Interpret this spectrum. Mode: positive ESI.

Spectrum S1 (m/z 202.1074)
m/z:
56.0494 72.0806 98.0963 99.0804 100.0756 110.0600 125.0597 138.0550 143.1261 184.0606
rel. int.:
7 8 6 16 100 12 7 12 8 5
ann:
[C3H6N+] [C4H10N+] [C6H12N+] [C6H11O+] [C5H10NO+] [C6H8NO+ (loss of C3H8O3)] [C7H9O2+ (loss of C2H7NO2)] [C7H8NO2+ (loss of C2H8O2)] - -
Annotation: Composition C9H16NO4+; not identified further. RT = 110 s

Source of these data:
Species: Amycolatopsis japonicum
Instrument: Orbitrap ID-X
Study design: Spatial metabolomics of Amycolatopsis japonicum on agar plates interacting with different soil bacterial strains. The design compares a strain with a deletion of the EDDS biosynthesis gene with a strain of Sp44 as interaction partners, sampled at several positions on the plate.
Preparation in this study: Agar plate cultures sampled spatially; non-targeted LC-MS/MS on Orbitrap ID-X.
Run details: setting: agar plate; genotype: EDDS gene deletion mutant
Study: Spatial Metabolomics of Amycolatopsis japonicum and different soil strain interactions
